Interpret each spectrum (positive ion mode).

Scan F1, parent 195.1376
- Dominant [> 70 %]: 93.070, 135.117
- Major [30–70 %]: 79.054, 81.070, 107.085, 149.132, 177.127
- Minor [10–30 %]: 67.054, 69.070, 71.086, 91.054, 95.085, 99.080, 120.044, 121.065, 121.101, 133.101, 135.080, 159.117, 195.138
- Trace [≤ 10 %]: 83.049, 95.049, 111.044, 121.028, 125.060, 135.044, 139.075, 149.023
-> Composition C12H19O2+; not identified further. tR 3.3 min.
Fragment ions: 195.138 C12H19O2+ precursor; 177.127 C12H17O+ (H2O lost); 159.117 C12H15+ (2 H2O lost); 149.132 C11H17+ (CH2O2 lost); 139.075 C8H11O2+ (C4H8 lost); 135.117 C10H15+ (C2H4O2 lost); 135.080 C9H11O+ (C3H8O lost); 133.101 C10H13+ (C2H6O2 lost); 125.060 C7H9O2+ (C5H10 lost); 121.101 C9H13+ (C3H6O2 lost); 121.065 C8H9O+ (C4H10O lost); 111.044 C6H7O2+ (C6H12 lost); 107.085 C8H11+ (C4H8O2 lost); 99.080 C6H11O+ (C6H8O lost); 95.085 C7H11+ (C5H8O2 lost); 95.049 C6H7O+ (C6H12O lost); 93.070 C7H9+ (C5H10O2 lost); 91.054 C7H7+ (C5H12O2 lost); 83.049 C5H7O+ (C7H12O lost); 81.070 C6H9+ (C6H10O2 lost); 79.054 C6H7+ (C6H12O2 lost); 71.086 C5H11+ (C7H8O2 lost); 69.070 C5H9+ (C7H10O2 lost); 67.054 C5H7+ (C7H12O2 lost)

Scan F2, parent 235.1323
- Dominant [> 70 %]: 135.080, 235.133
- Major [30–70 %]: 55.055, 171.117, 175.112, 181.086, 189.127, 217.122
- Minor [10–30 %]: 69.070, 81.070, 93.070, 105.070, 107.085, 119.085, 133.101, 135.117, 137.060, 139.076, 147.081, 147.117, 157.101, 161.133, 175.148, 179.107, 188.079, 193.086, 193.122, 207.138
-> Composition C14H19O3+; not identified further. tR 3.3 min.
Fragment ions: 235.133 C14H19O3+ precursor; 217.122 C14H17O2+ (H2O lost); 207.138 C13H19O2+ (CO lost); 193.122 C12H17O2+ (C2H2O lost); 193.086 C11H13O3+ (C3H6 lost); 189.127 C13H17O+ (CH2O2 lost); 181.086 C10H13O3+ (C4H6 lost); 179.107 C11H15O2+ (C3H4O lost); 175.112 C12H15O+ (C2H4O2 lost); 171.117 C13H15+ (CH2O2 + H2O lost); 161.133 C12H17+ (C2H2O3 lost); 157.101 C12H13+ (C2H6O3 lost); 147.117 C11H15+ (C3H4O3 lost); 147.081 C10H11O+ (C4H8O2 lost); 139.076 C8H11O2+ (C6H8O lost); 137.060 C8H9O2+ (C6H10O lost); 135.117 C10H15+ (C4H4O3 lost); 135.080 C9H11O+ (C5H8O2 lost); 133.101 C10H13+ (C4H6O3 lost); 119.085 C9H11+ (C5H8O3 lost); 107.085 C8H11+ (C6H8O3 lost); 105.070 C8H9+ (C6H10O3 lost); 93.070 C7H9+ (C7H10O3 lost); 81.070 C6H9+ (C8H10O3 lost); 69.070 C5H9+ (C9H10O3 lost); 55.055 C4H7+ (C10H12O3 lost)

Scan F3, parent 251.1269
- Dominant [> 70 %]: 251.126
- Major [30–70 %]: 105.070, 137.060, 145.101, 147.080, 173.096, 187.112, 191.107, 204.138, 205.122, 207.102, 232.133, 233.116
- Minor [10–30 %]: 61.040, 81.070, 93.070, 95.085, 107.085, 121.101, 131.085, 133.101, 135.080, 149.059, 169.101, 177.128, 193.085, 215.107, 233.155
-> Composition C14H19O4+; not identified further. tR 3.4 min.
Fragment ions: 251.126 C14H19O4+ precursor; 233.116 C14H17O3+ (H2O lost); 215.107 C14H15O2+ (2 H2O lost); 207.102 C12H15O3+ (C2H4O lost); 205.122 C13H17O2+ (CH2O2 lost); 193.085 C11H13O3+ (C3H6O lost); 191.107 C12H15O2+ (C2H4O2 lost); 187.112 C13H15O+ (CH2O2 + H2O lost); 177.128 C12H17O+ (C2H2O3 lost); 173.096 C12H13O+ (C2H6O3 lost); 169.101 C13H13+ (CH6O4 lost); 149.059 C9H9O2+ (C5H10O2 lost); 147.080 C10H11O+ (C4H8O3 lost); 145.101 C11H13+ (C3H6O4 lost); 137.060 C8H9O2+ (C6H10O2 lost); 135.080 C9H11O+ (C5H8O3 lost); 133.101 C10H13+ (C4H6O4 lost); 131.085 C10H11+ (C4H8O4 lost); 121.101 C9H13+ (C5H6O4 lost); 107.085 C8H11+ (C6H8O4 lost); 105.070 C8H9+ (C6H10O4 lost); 95.085 C7H11+ (C7H8O4 lost); 93.070 C7H9+ (C7H10O4 lost); 81.070 C6H9+ (C8H10O4 lost)

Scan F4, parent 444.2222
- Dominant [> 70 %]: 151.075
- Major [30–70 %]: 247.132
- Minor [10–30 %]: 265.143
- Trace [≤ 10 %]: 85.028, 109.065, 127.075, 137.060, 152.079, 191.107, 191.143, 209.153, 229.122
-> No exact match. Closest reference: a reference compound, COc1c(CCC(=O)O)cccc1OC1OC(CO)C(O)C(O)C1O ([M+NH4]+ 376.1602), shifted by +68.0626 (+C5H8). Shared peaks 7, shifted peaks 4. Formula C21H30O9, [M+NH4]+. The scaffold is a hypothesis. tR 3.4 min.
Fragment ions: 265.143 C15H21O4+ (C6H13NO5 lost); 247.132 C15H19O3+ (C6H15NO6 lost); 151.075 C9H11O2+; 137.060 C8H9O2+; 109.065 C7H9O+; 85.028 C4H5O2+

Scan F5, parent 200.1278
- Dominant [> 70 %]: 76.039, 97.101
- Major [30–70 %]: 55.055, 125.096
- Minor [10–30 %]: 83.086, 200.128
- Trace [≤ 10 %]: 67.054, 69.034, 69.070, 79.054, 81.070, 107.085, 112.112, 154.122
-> Level 3: related to the [M+H-H2O]+ ion of 3-hydroxynonanoyl glycine, CCCCCCC(O)CC(=O)NCC(=O)O, with -CH2 (-14.0157 Da). 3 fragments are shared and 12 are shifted. That gives C10H18NO3+. Treat the relationship as a lead only. tR 3.4 min.
Fragment ions: 200.128 C10H18NO3+ precursor; 154.122 C9H16NO+ (CH2O2 lost); 125.096 C8H13O+ (C2H5NO2 lost); 107.085 C8H11+ (C2H7NO3 lost); 97.101 C7H13+ (C3H5NO3 lost); 83.086 C6H11+ (C4H7NO3 lost); 81.070 C6H9+ (C4H9NO3 lost); 79.054 C6H7+ (C4H11NO3 lost); 76.039 C2H6NO2+ (C8H12O lost); 69.070 C5H9+ (C5H9NO3 lost); 69.034 C4H5O+ (C6H13NO2 lost); 67.054 C5H7+ (C5H11NO3 lost); 55.055 C4H7+ (C6H11NO3 lost)

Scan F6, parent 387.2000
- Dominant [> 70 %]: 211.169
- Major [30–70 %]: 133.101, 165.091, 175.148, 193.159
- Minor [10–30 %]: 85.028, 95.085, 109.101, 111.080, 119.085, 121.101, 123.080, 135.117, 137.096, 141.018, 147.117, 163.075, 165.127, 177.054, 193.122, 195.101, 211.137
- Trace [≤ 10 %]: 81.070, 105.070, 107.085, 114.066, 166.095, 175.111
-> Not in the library, but it fragments like 2-Cyclohexen-1-one, 3-[3-(beta-D-glucopyranosyloxy)butyl]-2,4,4-trimethyl- (CC(CC=C1C(C)C(=O)CCC1(C)C)OC1OC(CO)C(O)C(O)C1O) offset by +13.9793 = +O -H2. (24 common, 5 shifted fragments) Formula C19H30O8, [M+H]+. The link is tentative. tR 3.4 min.
Fragment ions: 211.169 C13H23O2+ (C6H8O6 lost); 193.159 C13H21O+ (C6H10O7 lost); 175.148 C13H19+; 165.127 C11H17O+; 165.091 C10H13O2+; 147.117 C11H15+; 141.018 C6H5O4+; 137.096 C9H13O+; 135.117 C10H15+; 133.101 C10H13+; 123.080 C8H11O+; 121.101 C9H13+; 119.085 C9H11+; 111.080 C7H11O+; 109.101 C8H13+; 107.085 C8H11+; 105.070 C8H9+; 95.085 C7H11+; 85.028 C4H5O2+; 81.070 C6H9+

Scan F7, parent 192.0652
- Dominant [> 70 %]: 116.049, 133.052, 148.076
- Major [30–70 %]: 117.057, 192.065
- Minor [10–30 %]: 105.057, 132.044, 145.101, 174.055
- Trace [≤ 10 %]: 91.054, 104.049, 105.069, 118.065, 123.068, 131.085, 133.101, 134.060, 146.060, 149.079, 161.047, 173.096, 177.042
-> C10H10NO3+; most likely C10H9NO3 as [M+H]+. No structure assigned. tR 3.3 min.
Fragment ions: 192.065 C10H10NO3+ precursor; 174.055 C10H8NO2+ (H2O lost); 148.076 C9H10NO+ (CO2 lost); 146.060 C9H8NO+ (CH2O2 lost); 134.060 C8H8NO+ (C2H2O2 lost); 133.052 C8H7NO+•; 132.044 C8H6NO+ (C2H4O2 lost); 118.065 C8H8N+ (C2H2O3 lost); 117.057 C8H7N+•; 116.049 C8H6N+ (C2H4O3 lost); 105.069 C8H9+ (C2HNO3 lost); 105.057 C7H7N+•; 104.049 C7H6N+ (C3H4O3 lost); 91.054 C7H7+ (C3H3NO3 lost)
Possible structures for C10H9NO3 [M+H]+ (probability): 1-Methoxyindole-3-carboxylic acid, COn1cc(C(=O)O)c2ccccc21 0.43; 2-methoxyindole-1-carboxylic acid, COc1cc2ccccc2n1C(=O)O 0.03; other 0.54

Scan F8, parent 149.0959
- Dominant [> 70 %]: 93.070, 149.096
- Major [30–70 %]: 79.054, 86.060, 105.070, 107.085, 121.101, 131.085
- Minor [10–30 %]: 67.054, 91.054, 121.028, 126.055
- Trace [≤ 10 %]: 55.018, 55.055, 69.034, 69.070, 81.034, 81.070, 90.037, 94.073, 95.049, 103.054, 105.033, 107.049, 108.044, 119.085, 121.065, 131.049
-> Composition C10H13O+; not identified further. tR 3.4 min.
Fragment ions: 149.096 C10H13O+ precursor; 131.085 C10H11+ (H2O lost); 121.101 C9H13+ (CO lost); 121.065 C8H9O+ (C2H4 lost); 119.085 C9H11+ (CH2O lost); 107.085 C8H11+ (C2H2O lost); 107.049 C7H7O+ (C3H6 lost); 105.070 C8H9+ (C2H4O lost); 105.033 C7H5O+ (C3H8 lost); 103.054 C8H7+ (C2H6O lost); 95.049 C6H7O+ (C4H6 lost); 93.070 C7H9+ (C3H4O lost); 91.054 C7H7+ (C3H6O lost); 81.070 C6H9+ (C4H4O lost); 81.034 C5H5O+ (C5H8 lost); 79.054 C6H7+ (C4H6O lost); 69.070 C5H9+ (C5H4O lost); 69.034 C4H5O+ (C6H8 lost); 67.054 C5H7+ (C5H6O lost); 55.055 C4H7+ (C6H6O lost); 55.018 C3H3O+ (C7H10 lost)

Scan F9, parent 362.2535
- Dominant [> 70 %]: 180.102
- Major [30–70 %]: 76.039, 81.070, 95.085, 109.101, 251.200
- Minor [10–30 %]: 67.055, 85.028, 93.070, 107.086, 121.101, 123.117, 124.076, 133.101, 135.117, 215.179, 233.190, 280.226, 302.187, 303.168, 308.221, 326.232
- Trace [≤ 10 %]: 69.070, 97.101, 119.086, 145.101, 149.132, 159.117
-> C18H36NO6+; most likely C18H35NO6 as [M+H]+. No structure assigned. tR 3.4 min.
Fragment ions: 326.232 C18H32NO4+ (2 H2O lost); 308.221 C18H30NO3+ (3 H2O lost); 280.226 C17H30NO2+ (CH6O4 lost); 251.200 C16H27O2+ (C2H9NO4 lost); 233.190 C16H25O+ (C2H11NO5 lost); 215.179 C16H23+ (C2H13NO6 lost); 180.102 C10H14NO2+ (C8H22O4 lost); 159.117 C12H15+; 149.132 C11H17+; 145.101 C11H13+; 135.117 C10H15+; 133.101 C10H13+; 124.076 C7H10NO+; 123.117 C9H15+; 121.101 C9H13+; 119.086 C9H11+; 109.101 C8H13+; 107.086 C8H11+; 97.101 C7H13+; 95.085 C7H11+; 93.070 C7H9+; 85.028 C4H5O2+; 81.070 C6H9+; 76.039 C2H6NO2+; 69.070 C5H9+; 67.055 C5H7+
Possible structures for C18H35NO6 [M+H]+ (probability): O=C(O)CNC(=O)CCCCCCCC(O)C(O)CCCCCCO (in silico) 0.15; other 0.85

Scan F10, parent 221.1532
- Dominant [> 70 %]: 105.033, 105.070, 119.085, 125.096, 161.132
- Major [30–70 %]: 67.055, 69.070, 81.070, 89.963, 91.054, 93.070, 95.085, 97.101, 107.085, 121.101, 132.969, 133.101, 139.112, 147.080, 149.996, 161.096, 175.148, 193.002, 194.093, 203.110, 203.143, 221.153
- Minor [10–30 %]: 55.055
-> Composition C14H21O2+; not identified further. tR 3.3 min.
Fragment ions: 221.153 C14H21O2+ precursor; 203.143 C14H19O+ (H2O lost); 175.148 C13H19+ (CH2O2 lost); 161.132 C12H17+ (C2H4O2 lost); 161.096 C11H13O+ (C3H8O lost); 147.080 C10H11O+ (C4H10O lost); 139.112 C9H15O+ (C5H6O lost); 133.101 C10H13+ (C4H8O2 lost); 125.096 C8H13O+ (C6H8O lost); 121.101 C9H13+ (C5H8O2 lost); 119.085 C9H11+ (C5H10O2 lost); 107.085 C8H11+ (C6H10O2 lost); 105.070 C8H9+ (C6H12O2 lost); 105.033 C7H5O+ (C7H16O lost); 97.101 C7H13+ (C7H8O2 lost); 95.085 C7H11+ (C7H10O2 lost); 93.070 C7H9+ (C7H12O2 lost); 91.054 C7H7+ (C7H14O2 lost); 81.070 C6H9+ (C8H12O2 lost); 69.070 C5H9+ (C9H12O2 lost); 67.055 C5H7+ (C9H14O2 lost); 55.055 C4H7+ (C10H14O2 lost)

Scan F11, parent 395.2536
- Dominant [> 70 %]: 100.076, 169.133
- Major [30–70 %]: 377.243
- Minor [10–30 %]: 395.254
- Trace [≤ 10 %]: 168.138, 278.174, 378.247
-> Best ion formula, uncertain: C21H35N2O5+. tR 3.3 min.
Fragment ions: 395.254 C21H35N2O5+ precursor; 377.243 C21H33N2O4+ (H2O lost); 278.174 C16H24NO3+ (C5H11NO2 lost); 169.133 C9H17N2O+; 100.076 C5H10NO+

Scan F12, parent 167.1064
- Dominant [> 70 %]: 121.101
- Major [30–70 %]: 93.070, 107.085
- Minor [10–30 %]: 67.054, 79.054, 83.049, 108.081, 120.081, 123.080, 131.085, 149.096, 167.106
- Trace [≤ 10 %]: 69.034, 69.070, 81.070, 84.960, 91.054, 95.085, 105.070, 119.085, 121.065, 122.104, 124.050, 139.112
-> Formula only (level 4): ion C10H15O2+; adduct uncertain. tR 3.4 min.
Fragment ions: 167.106 C10H15O2+ precursor; 149.096 C10H13O+ (H2O lost); 139.112 C9H15O+ (CO lost); 131.085 C10H11+ (2 H2O lost); 123.080 C8H11O+ (C2H4O lost); 121.101 C9H13+ (CH2O2 lost); 121.065 C8H9O+ (C2H6O lost); 107.085 C8H11+ (C2H4O2 lost); 105.070 C8H9+ (C2H6O2 lost); 95.085 C7H11+ (C3H4O2 lost); 93.070 C7H9+ (C3H6O2 lost); 91.054 C7H7+ (C3H8O2 lost); 83.049 C5H7O+ (C5H8O lost); 81.070 C6H9+ (C4H6O2 lost); 79.054 C6H7+ (C4H8O2 lost); 69.070 C5H9+ (C5H6O2 lost); 69.034 C4H5O+ (C6H10O lost); 67.054 C5H7+ (C5H8O2 lost)

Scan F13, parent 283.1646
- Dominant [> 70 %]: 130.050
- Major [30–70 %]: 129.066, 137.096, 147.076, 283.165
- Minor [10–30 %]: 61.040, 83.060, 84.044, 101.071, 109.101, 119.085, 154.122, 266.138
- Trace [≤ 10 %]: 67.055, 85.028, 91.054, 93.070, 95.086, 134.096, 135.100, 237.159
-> Composition C14H23N2O4+; not identified further. tR 3.3 min.
Fragment ions: 283.165 C14H23N2O4+ precursor; 266.138 C14H20NO4+ (NH3 lost); 154.122 C9H16NO+ (C5H7NO3 lost); 147.076 C5H11N2O3+ (C9H12O lost); 137.096 C9H13O+ (C5H10N2O3 lost); 134.096 C9H12N+ (C5H11NO4 lost); 130.050 C5H8NO3+ (C9H15NO lost); 129.066 C5H9N2O2+ (C9H14O2 lost); 119.085 C9H11+ (C5H12N2O4 lost); 109.101 C8H13+ (C6H10N2O4 lost); 101.071 C4H9N2O+ (C10H14O3 lost); 95.086 C7H11+ (C7H12N2O4 lost); 93.070 C7H9+ (C7H14N2O4 lost); 91.054 C7H7+ (C7H16N2O4 lost); 85.028 C4H5O2+ (C10H18N2O2 lost); 84.044 C4H6NO+ (C10H17NO3 lost); 83.060 C4H7N2+; 67.055 C5H7+

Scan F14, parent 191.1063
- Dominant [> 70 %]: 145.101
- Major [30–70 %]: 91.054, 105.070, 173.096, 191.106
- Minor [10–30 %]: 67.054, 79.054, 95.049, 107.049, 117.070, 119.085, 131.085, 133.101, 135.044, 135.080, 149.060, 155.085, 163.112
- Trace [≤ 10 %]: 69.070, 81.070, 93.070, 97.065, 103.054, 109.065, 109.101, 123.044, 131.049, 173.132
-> Composition C12H15O2+; not identified further. tR 3.4 min.
Fragment ions: 191.106 C12H15O2+ precursor; 173.096 C12H13O+ (H2O lost); 163.112 C11H15O+ (CO lost); 155.085 C12H11+ (2 H2O lost); 149.060 C9H9O2+ (C3H6 lost); 145.101 C11H13+ (CH2O2 lost); 135.080 C9H11O+ (C3H4O lost); 135.044 C8H7O2+ (C4H8 lost); 133.101 C10H13+ (C2H2O2 lost); 131.085 C10H11+ (C2H4O2 lost); 131.049 C9H7O+ (C3H8O lost); 123.044 C7H7O2+ (C5H8 lost); 119.085 C9H11+ (C3H4O2 lost); 117.070 C9H9+ (C3H6O2 lost); 109.101 C8H13+ (C4H2O2 lost); 109.065 C7H9O+ (C5H6O lost); 107.049 C7H7O+ (C5H8O lost); 105.070 C8H9+ (C4H6O2 lost); 103.054 C8H7+ (C4H8O2 lost); 97.065 C6H9O+ (C6H6O lost); 95.049 C6H7O+ (C6H8O lost); 93.070 C7H9+ (C5H6O2 lost); 91.054 C7H7+ (C5H8O2 lost); 81.070 C6H9+ (C6H6O2 lost); 79.054 C6H7+ (C6H8O2 lost); 69.070 C5H9+ (C7H6O2 lost); 67.054 C5H7+ (C7H8O2 lost)

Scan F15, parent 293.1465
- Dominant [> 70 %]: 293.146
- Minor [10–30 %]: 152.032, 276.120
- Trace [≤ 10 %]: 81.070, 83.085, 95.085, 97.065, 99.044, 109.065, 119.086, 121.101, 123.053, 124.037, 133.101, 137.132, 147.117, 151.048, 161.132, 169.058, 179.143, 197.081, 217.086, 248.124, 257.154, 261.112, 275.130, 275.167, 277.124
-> C13H22N2NaO4+; most likely C13H22N2O4 as [M+Na]+. No structure assigned. tR 3.4 min.
Fragment ions: 293.146 C13H22N2NaO4+ precursor; 276.120 C13H19NNaO4+ (NH3 lost); 197.081 C10H13O4+ (C3H9N2Na lost); 179.143 C12H19O+ (CH3N2NaO3 lost); 169.058 C5H10N2NaO3+ (C8H12O lost); 161.132 C12H17+ (CH5N2NaO4 lost); 152.032 C5H7NNaO3+ (C8H15NO lost); 151.048 C5H8N2NaO2+ (C8H14O2 lost); 147.117 C11H15+ (C2H7N2NaO4 lost); 137.132 C10H17+ (C3H5N2NaO4 lost); 133.101 C10H13+ (C3H9N2NaO4 lost); 124.037 C4H7NNaO2+ (C9H15NO2 lost); 123.053 C4H8N2NaO+ (C9H14O3 lost); 121.101 C9H13+ (C4H9N2NaO4 lost); 119.086 C9H11+ (C4H11N2NaO4 lost); 109.065 C7H9O+ (C6H13N2NaO3 lost); 99.044 C5H7O2+ (C8H15N2NaO2 lost); 97.065 C6H9O+ (C7H13N2NaO3 lost); 95.085 C7H11+ (C6H11N2NaO4 lost); 83.085 C6H11+; 81.070 C6H9+

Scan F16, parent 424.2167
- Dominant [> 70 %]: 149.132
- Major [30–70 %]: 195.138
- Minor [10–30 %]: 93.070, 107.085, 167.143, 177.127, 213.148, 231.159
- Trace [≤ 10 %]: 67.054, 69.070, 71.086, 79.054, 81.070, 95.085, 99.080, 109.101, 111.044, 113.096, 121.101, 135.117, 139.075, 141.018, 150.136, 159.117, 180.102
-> C18H34NO10+; most likely C18H30O10 as [M+NH4]+. No structure assigned. tR 3.3 min.
Fragment ions: 231.159 C12H23O4+ (C6H11NO6 lost); 213.148 C12H21O3+; 195.138 C12H19O2+; 180.102 C10H14NO2+; 177.127 C12H17O+; 167.143 C11H19O+; 159.117 C12H15+; 149.132 C11H17+; 141.018 C6H5O4+; 135.117 C10H15+; 121.101 C9H13+; 111.044 C6H7O2+; 107.085 C8H11+; 99.080 C6H11O+; 93.070 C7H9+; 81.070 C6H9+; 79.054 C6H7+; 71.086 C5H11+; 69.070 C5H9+; 67.054 C5H7+

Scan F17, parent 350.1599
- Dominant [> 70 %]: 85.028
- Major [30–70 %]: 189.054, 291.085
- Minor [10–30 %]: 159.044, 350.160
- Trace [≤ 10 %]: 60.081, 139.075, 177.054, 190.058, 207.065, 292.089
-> Composition C18H24NO6+; not identified further. tR 3.4 min.
Fragment ions: 350.160 C18H24NO6+ precursor; 291.085 C15H15O6+ (C3H9N lost); 207.065 C11H11O4+ (C7H13NO2 lost); 189.054 C11H9O3+ (C7H15NO3 lost); 177.054 C10H9O3+ (C8H15NO3 lost); 159.044 C10H7O2+ (C8H17NO4 lost); 85.028 C4H5O2+

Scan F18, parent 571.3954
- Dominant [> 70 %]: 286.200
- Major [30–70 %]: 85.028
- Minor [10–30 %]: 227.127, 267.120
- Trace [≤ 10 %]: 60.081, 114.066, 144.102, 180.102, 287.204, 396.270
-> Composition C30H55N2O8+; not identified further. tR 3.4 min.
Fragment ions: 286.200 C15H28NO4+; 227.127 C12H19O4+; 180.102 C10H14NO2+; 85.028 C4H5O2+; 60.081 C3H10N+

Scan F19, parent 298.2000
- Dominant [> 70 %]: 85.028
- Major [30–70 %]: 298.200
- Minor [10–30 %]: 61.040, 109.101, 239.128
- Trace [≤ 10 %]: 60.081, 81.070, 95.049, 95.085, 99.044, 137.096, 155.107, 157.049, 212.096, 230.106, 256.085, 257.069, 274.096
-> Lipid: CAR 9:2 (C16H27NO4, [M+H]+). tR 3.4 min.
Fragment ions: 298.200 C16H28NO4+ precursor; 239.128 C13H19O4+ (C3H9N lost); 157.049 C7H9O4+ (C9H19N lost); 137.096 C9H13O+ (C7H15NO3 lost); 109.101 C8H13+ (C8H15NO4 lost); 85.028 C4H5O2+; 81.070 C6H9+; 60.081 C3H10N+

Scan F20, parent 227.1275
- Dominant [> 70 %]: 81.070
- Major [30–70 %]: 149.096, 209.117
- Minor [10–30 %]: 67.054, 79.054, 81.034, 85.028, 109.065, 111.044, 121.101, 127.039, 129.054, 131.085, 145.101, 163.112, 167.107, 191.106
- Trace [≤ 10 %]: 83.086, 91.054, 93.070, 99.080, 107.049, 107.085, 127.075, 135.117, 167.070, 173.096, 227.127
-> Composition C12H19O4+; not identified further. tR 3.4 min.
Fragment ions: 227.127 C12H19O4+ precursor; 209.117 C12H17O3+ (H2O lost); 191.106 C12H15O2+ (2 H2O lost); 173.096 C12H13O+ (3 H2O lost); 167.107 C10H15O2+ (C2H4O2 lost); 167.070 C9H11O3+ (C3H8O lost); 163.112 C11H15O+ (CH2O2 + H2O lost); 149.096 C10H13O+ (C2H6O3 lost); 145.101 C11H13+ (CH6O4 lost); 135.117 C10H15+ (C2H4O4 lost); 131.085 C10H11+ (C2H8O4 lost); 129.054 C6H9O3+ (C6H10O lost); 127.075 C7H11O2+ (C5H8O2 lost); 127.039 C6H7O3+ (C6H12O lost); 121.101 C9H13+ (C3H6O4 lost); 111.044 C6H7O2+ (C6H12O2 lost); 109.065 C7H9O+ (C5H10O3 lost); 107.085 C8H11+ (C4H8O4 lost); 107.049 C7H7O+ (C5H12O3 lost); 99.080 C6H11O+ (C6H8O3 lost); 93.070 C7H9+ (C5H10O4 lost); 91.054 C7H7+ (C5H12O4 lost); 85.028 C4H5O2+ (C8H14O2 lost); 83.086 C6H11+ (C6H8O4 lost); 81.070 C6H9+ (C6H10O4 lost); 81.034 C5H5O+ (C7H14O3 lost); 79.054 C6H7+ (C6H12O4 lost); 67.054 C5H7+ (C7H12O4 lost)

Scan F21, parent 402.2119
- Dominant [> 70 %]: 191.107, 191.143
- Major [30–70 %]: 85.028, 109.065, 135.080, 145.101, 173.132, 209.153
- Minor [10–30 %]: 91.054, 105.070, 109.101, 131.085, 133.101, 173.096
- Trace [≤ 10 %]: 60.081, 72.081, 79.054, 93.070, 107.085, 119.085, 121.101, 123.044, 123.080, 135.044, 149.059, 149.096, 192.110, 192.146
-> C19H32NO8+; most likely C19H28O8 as [M+NH4]+. No structure assigned. tR 3.4 min.
Fragment ions: 209.153 C13H21O2+ (C6H11NO6 lost); 191.143 C13H19O+; 191.107 C12H15O2+; 173.132 C13H17+; 173.096 C12H13O+; 149.096 C10H13O+; 149.059 C9H9O2+; 145.101 C11H13+; 135.080 C9H11O+; 135.044 C8H7O2+; 133.101 C10H13+; 131.085 C10H11+; 123.080 C8H11O+; 123.044 C7H7O2+; 121.101 C9H13+; 119.085 C9H11+; 109.101 C8H13+; 109.065 C7H9O+; 107.085 C8H11+; 105.070 C8H9+; 93.070 C7H9+; 91.054 C7H7+; 85.028 C4H5O2+; 79.054 C6H7+

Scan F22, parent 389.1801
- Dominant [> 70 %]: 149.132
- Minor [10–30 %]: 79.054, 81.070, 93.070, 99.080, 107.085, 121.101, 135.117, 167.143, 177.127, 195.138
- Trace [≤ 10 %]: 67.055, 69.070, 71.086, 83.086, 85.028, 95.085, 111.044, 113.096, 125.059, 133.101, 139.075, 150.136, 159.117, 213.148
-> Composition C18H29O9+; not identified further. tR 3.3 min.
Fragment ions: 213.148 C12H21O3+ (C6H8O6 lost); 195.138 C12H19O2+ (C6H10O7 lost); 177.127 C12H17O+; 167.143 C11H19O+; 159.117 C12H15+; 149.132 C11H17+; 135.117 C10H15+; 121.101 C9H13+; 111.044 C6H7O2+; 107.085 C8H11+; 99.080 C6H11O+; 95.085 C7H11+; 93.070 C7H9+; 85.028 C4H5O2+; 81.070 C6H9+; 79.054 C6H7+; 71.086 C5H11+; 69.070 C5H9+; 67.055 C5H7+

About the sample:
Species: Homo sapiens
Acquired on: Q Exactive
Preparation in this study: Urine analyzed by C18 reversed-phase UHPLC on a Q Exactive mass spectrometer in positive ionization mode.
Method: C18 RP-UHPLC positive mode, Q Exactive
Material: urine
Clinical group: healthy
Title: SEED Grants - - Urine
Keywords: GNPS, Urine, SEED Grants, Metabolomics
